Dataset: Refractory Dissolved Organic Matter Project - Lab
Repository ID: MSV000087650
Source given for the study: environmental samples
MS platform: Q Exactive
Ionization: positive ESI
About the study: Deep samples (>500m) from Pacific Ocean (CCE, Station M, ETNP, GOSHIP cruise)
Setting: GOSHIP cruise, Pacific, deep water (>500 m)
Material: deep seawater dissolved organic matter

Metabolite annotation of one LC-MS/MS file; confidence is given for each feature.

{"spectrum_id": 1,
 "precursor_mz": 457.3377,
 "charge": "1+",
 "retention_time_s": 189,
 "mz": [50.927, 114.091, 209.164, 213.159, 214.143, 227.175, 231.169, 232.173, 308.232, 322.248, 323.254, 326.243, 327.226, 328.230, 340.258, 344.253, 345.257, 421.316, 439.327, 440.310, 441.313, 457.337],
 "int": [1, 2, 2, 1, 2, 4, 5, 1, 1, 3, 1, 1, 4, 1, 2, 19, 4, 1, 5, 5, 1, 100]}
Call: Likely formula C23H44N4O5 ([M+H]+, ion C23H45N4O5+). (p = 0.98).
Peaks: 457.337 C23H45N4O5+ (precursor); 440.310 C23H42N3O5+ (NH3 lost); 439.327 C23H43N4O4+ (H2O lost); 344.253 C17H34N3O4+; 340.258 C18H34N3O3+; 327.226 C17H31N2O4+; 326.243 C17H32N3O3+; 322.248 C18H32N3O2+; 231.169 C11H23N2O3+; 227.175 C12H23N2O2+; 214.143 C11H20NO3+; 213.159 C11H21N2O2+; 209.164 C12H21N2O+; 114.091 C6H12NO+

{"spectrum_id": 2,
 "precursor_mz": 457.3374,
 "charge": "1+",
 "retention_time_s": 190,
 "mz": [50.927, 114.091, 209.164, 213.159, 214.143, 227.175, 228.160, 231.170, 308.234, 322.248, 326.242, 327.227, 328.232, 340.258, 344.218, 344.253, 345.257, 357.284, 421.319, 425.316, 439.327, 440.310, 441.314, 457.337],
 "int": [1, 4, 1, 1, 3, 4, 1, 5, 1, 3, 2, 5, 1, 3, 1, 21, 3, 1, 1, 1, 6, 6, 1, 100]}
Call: Likely formula C23H44N4O5 ([M+H]+, ion C23H45N4O5+). (p = 0.98).
Peaks: 457.337 C23H45N4O5+ (precursor); 440.310 C23H42N3O5+ (NH3 lost); 439.327 C23H43N4O4+ (H2O lost); 344.253 C17H34N3O4+; 340.258 C18H34N3O3+; 327.227 C17H31N2O4+; 326.242 C17H32N3O3+; 322.248 C18H32N3O2+; 231.170 C11H23N2O3+; 227.175 C12H23N2O2+; 214.143 C11H20NO3+; 213.159 C11H21N2O2+; 209.164 C12H21N2O+; 114.091 C6H12NO+

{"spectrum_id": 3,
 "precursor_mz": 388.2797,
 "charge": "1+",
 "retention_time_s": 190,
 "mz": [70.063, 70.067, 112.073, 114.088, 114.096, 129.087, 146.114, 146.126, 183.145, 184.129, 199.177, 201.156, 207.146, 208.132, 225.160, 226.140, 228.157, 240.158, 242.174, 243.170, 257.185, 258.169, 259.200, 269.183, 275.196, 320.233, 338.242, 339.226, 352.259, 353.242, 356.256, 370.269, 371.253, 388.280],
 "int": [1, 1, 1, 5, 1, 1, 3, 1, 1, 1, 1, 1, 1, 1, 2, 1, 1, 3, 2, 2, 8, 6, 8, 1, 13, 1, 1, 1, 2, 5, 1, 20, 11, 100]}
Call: Likely formula C19H37N3O5 ([M+H]+, ion C19H38N3O5+). (p = 0.96).
Peaks: 388.280 C19H38N3O5+ (precursor); 371.253 C19H35N2O5+ (NH3 lost); 370.269 C19H36N3O4+ (H2O lost); 353.242 C19H33N2O4+ (H2O + NH3 lost); 352.259 C19H34N3O3+ (2 H2O lost); 339.226 C18H31N2O4+ (CH7NO lost); 338.242 C18H32N3O3+ (CH6O2 lost); 275.196 C13H27N2O4+; 259.200 C13H27N2O3+; 258.169 C13H24NO4+; 257.185 C13H25N2O3+; 243.170 C12H23N2O3+; 242.174 C13H24NO3+; 240.158 C13H22NO3+; 225.160 C12H21N2O2+; 208.132 C12H18NO2+

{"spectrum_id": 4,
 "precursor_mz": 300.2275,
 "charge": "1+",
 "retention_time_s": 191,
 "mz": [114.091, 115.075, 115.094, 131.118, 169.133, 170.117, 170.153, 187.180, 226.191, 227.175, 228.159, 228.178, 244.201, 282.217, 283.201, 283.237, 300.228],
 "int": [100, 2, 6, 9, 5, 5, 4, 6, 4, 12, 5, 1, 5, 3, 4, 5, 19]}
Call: Likely formula C15H29N3O3 ([M+H]+, ion C15H30N3O3+). (p = 0.95).
Peaks: 300.228 C15H30N3O3+ (precursor); 283.201 C15H27N2O3+ (NH3 lost); 244.201 C12H26N3O2+ (C3H4O lost); 228.159 C12H22NO3+ (C3H8N2 lost); 227.175 C12H23N2O2+ (C3H7NO lost); 187.180 C10H23N2O+; 170.153 C10H20NO+; 170.117 C9H16NO2+; 169.133 C9H17N2O+; 131.118 C6H15N2O+; 114.091 C6H12NO+

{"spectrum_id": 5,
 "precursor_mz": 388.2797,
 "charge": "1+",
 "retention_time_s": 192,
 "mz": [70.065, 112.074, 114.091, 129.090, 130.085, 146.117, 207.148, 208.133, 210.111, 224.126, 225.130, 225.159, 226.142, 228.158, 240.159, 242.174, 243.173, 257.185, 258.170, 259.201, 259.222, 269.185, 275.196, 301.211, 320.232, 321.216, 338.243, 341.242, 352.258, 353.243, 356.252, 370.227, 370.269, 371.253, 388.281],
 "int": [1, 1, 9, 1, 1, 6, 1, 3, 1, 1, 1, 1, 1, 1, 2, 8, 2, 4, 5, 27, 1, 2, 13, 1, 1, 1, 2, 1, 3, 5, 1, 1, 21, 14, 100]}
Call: Likely formula C19H37N3O5 ([M+H]+, ion C19H38N3O5+). (p = 0.96).
Peaks: 388.281 C19H38N3O5+ (precursor); 371.253 C19H35N2O5+ (NH3 lost); 370.269 C19H36N3O4+ (H2O lost); 356.252 C18H34N3O4+ (CH4O lost); 353.243 C19H33N2O4+ (H2O + NH3 lost); 352.258 C19H34N3O3+ (2 H2O lost); 338.243 C18H32N3O3+ (CH6O2 lost); 301.211 C15H29N2O4+ (C4H9NO lost); 275.196 C13H27N2O4+; 269.185 C14H25N2O3+; 259.201 C13H27N2O3+; 258.170 C13H24NO4+; 257.185 C13H25N2O3+; 243.173 C17H23O+; 242.174 C13H24NO3+; 240.159 C13H22NO3+; 226.142 C12H20NO3+; 225.159 C12H21N2O2+; 208.133 C12H18NO2+; 146.117 C7H16NO2+; 114.091 C6H12NO+; 112.074 C6H10NO+

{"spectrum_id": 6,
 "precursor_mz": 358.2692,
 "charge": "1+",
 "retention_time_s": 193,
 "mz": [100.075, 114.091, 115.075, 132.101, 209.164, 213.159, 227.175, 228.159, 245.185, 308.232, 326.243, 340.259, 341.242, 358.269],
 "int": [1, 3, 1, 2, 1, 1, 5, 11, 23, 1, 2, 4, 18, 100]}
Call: The ion is C18H36N3O4+. (p = 1.00).
Peaks: 358.269 C18H36N3O4+ (precursor); 341.242 C18H33N2O4+ (NH3 lost); 340.259 C18H34N3O3+ (H2O lost); 326.243 C17H32N3O3+ (CH4O lost); 245.185 C12H25N2O3+; 228.159 C12H22NO3+; 227.175 C12H23N2O2+; 132.101 C6H14NO2+; 115.075 C6H11O2+; 114.091 C6H12NO+

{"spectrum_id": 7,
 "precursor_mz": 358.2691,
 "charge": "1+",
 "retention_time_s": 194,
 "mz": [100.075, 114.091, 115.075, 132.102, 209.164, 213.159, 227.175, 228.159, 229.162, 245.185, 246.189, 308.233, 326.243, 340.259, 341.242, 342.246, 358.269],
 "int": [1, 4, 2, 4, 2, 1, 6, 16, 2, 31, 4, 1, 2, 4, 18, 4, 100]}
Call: The ion is C18H36N3O4+. (p = 1.00).
Peaks: 358.269 C18H36N3O4+ (precursor); 341.242 C18H33N2O4+ (NH3 lost); 340.259 C18H34N3O3+ (H2O lost); 326.243 C17H32N3O3+ (CH4O lost); 245.185 C12H25N2O3+; 228.159 C12H22NO3+; 227.175 C12H23N2O2+; 209.164 C12H21N2O+; 132.102 C6H14NO2+; 115.075 C6H11O2+; 114.091 C6H12NO+; 100.075 C5H10NO+

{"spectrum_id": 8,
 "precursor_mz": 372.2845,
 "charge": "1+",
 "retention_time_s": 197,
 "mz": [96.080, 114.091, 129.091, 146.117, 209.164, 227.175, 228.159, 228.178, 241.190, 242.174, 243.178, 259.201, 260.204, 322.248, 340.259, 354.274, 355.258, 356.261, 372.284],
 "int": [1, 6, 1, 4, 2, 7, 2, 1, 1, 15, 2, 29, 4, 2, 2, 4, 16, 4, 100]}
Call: The ion is C19H38N3O4+. May be an in-source fragment. (p = 1.00).
Peaks: 372.284 C19H38N3O4+ (precursor); 355.258 C19H35N2O4+ (NH3 lost); 354.274 C19H36N3O3+ (H2O lost); 340.259 C18H34N3O3+ (CH4O lost); 322.248 C18H32N3O2+ (CH6O2 lost); 259.201 C13H27N2O3+; 242.174 C13H24NO3+; 228.159 C12H22NO3+; 227.175 C12H23N2O2+; 209.164 C12H21N2O+; 146.117 C7H16NO2+; 114.091 C6H12NO+

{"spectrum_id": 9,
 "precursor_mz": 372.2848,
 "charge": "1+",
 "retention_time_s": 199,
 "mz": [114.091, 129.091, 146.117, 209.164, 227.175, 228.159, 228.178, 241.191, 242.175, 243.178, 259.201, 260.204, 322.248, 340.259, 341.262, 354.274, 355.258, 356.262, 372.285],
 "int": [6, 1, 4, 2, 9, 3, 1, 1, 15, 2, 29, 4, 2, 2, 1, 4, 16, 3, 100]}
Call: The ion is C19H38N3O4+. May be an in-source fragment. (p = 1.00).
Peaks: 372.285 C19H38N3O4+ (precursor); 355.258 C19H35N2O4+ (NH3 lost); 354.274 C19H36N3O3+ (H2O lost); 340.259 C18H34N3O3+ (CH4O lost); 322.248 C18H32N3O2+ (CH6O2 lost); 259.201 C13H27N2O3+; 242.175 C13H24NO3+; 228.159 C12H22NO3+; 227.175 C12H23N2O2+; 209.164 C12H21N2O+; 146.117 C7H16NO2+; 114.091 C6H12NO+

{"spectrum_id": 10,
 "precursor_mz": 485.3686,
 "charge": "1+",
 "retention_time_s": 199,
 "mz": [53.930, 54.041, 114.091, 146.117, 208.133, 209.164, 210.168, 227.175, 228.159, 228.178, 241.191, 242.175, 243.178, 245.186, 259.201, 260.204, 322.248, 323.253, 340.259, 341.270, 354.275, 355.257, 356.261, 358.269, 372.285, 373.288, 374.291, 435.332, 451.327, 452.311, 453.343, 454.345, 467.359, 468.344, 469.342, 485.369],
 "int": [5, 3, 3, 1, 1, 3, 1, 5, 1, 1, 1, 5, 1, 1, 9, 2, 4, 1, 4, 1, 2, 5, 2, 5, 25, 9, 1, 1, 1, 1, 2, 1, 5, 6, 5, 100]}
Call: Likely formula C25H48N4O5 ([M+H]+, ion C25H49N4O5+). (p = 0.98).
Peaks: 485.369 C25H49N4O5+ (precursor); 467.359 C25H47N4O4+ (H2O lost); 453.343 C24H45N4O4+ (CH4O lost); 372.285 C19H38N3O4+; 358.269 C18H36N3O4+; 355.257 C19H35N2O4+; 354.275 C19H36N3O3+; 340.259 C18H34N3O3+; 322.248 C18H32N3O2+; 259.201 C13H27N2O3+; 245.186 C12H25N2O3+; 242.175 C13H24NO3+; 228.159 C12H22NO3+; 227.175 C12H23N2O2+; 209.164 C12H21N2O+; 208.133 C12H18NO2+; 114.091 C6H12NO+
Chance of each structure for C25H48N4O5 [M+H]+: COC(=O)CCCCCNC(=O)CCCCCNC(=O)CCCCCNC(=O)CCCCCN (in silico) 21%; something else 79%

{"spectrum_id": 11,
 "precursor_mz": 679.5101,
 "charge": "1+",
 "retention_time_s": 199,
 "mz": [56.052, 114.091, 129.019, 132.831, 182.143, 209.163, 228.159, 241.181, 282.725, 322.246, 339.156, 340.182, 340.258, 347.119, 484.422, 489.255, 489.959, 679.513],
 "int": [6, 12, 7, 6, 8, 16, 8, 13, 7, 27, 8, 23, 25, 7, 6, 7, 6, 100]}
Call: The ion is C36H67N6O6+. This ion alone may not settle the call. (p = 0.92).
Peaks: 679.513 C36H67N6O6+ (precursor); 340.258 C18H34N3O3+; 340.182 C25H24O+•; 339.156 C17H19N6O2+; 241.181 C17H23N+•; 228.159 C12H22NO3+; 209.163 C12H21N2O+; 114.091 C6H12NO+

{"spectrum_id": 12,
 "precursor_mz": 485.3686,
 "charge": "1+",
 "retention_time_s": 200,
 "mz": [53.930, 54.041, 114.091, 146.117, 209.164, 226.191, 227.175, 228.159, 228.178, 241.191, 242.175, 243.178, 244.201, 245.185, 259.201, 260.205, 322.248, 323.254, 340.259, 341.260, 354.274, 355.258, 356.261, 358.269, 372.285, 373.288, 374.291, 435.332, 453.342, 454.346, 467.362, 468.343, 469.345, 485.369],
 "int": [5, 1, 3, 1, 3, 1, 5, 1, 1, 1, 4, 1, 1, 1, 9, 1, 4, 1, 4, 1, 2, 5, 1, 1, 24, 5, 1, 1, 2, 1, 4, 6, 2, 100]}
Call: Likely formula C25H48N4O5 ([M+H]+, ion C25H49N4O5+). (p = 0.99).
Peaks: 485.369 C25H49N4O5+ (precursor); 468.343 C25H46N3O5+ (NH3 lost); 453.342 C24H45N4O4+ (CH4O lost); 372.285 C19H38N3O4+; 358.269 C18H36N3O4+; 355.258 C19H35N2O4+; 354.274 C19H36N3O3+; 340.259 C18H34N3O3+; 322.248 C18H32N3O2+; 259.201 C13H27N2O3+; 244.201 C12H26N3O2+; 242.175 C13H24NO3+; 241.191 C13H25N2O2+; 228.159 C12H22NO3+; 227.175 C12H23N2O2+; 209.164 C12H21N2O+; 114.091 C6H12NO+
Chance of each structure for C25H48N4O5 [M+H]+: COC(=O)CCCCCNC(=O)CCCCCNC(=O)CCCCCNC(=O)CCCCCN (in silico) 21%; something else 79%

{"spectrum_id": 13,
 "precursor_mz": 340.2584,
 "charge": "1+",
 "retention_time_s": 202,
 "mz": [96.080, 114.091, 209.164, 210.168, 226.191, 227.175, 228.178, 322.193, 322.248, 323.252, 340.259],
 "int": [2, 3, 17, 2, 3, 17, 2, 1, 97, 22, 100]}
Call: The ion is C18H34N3O3+. (p = 1.00).
Peaks: 340.259 C18H34N3O3+ (precursor); 322.248 C18H32N3O2+ (H2O lost); 227.175 C12H23N2O2+; 209.164 C12H21N2O+

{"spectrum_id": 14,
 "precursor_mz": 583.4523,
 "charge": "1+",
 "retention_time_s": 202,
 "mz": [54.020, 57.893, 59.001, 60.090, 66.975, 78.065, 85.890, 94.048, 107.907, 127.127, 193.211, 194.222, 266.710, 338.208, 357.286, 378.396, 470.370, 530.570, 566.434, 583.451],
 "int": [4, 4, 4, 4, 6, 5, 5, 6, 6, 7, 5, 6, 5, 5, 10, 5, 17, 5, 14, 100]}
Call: No confident match or formula.

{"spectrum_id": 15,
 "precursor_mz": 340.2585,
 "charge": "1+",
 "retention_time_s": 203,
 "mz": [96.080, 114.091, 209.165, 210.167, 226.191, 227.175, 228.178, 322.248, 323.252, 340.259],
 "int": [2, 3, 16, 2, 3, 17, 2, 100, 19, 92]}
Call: The ion is C18H34N3O3+. Class: Lactams. (p = 1.00).
Peaks: 340.259 C18H34N3O3+ (precursor); 322.248 C18H32N3O2+ (H2O lost); 227.175 C12H23N2O2+; 209.165 C12H21N2O+

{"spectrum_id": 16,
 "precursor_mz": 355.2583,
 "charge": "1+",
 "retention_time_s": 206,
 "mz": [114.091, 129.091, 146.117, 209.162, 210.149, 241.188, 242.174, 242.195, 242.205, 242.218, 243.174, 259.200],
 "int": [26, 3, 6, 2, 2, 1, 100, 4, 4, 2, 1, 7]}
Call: Unknown.

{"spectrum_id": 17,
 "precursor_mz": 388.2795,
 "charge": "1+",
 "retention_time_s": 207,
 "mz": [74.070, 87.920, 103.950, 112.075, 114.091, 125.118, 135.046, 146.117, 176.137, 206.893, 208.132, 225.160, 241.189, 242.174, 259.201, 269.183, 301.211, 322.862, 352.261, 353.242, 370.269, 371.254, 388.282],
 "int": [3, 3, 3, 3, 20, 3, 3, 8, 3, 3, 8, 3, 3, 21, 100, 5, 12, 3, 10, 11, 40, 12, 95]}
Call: Not annotated.

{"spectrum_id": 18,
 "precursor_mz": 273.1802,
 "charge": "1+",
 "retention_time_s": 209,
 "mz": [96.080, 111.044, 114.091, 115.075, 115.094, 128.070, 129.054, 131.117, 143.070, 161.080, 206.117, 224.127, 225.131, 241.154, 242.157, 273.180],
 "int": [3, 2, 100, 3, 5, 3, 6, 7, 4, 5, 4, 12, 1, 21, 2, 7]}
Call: The ion is C13H25N2O4+. (p = 1.00).
Peaks: 273.180 C13H25N2O4+ (precursor); 241.154 C12H21N2O3+ (CH4O lost); 224.127 C12H18NO3+ (CH7NO lost); 161.080 C7H13O4+; 143.070 C7H11O3+; 131.117 C6H15N2O+; 129.054 C6H9O3+; 114.091 C6H12NO+
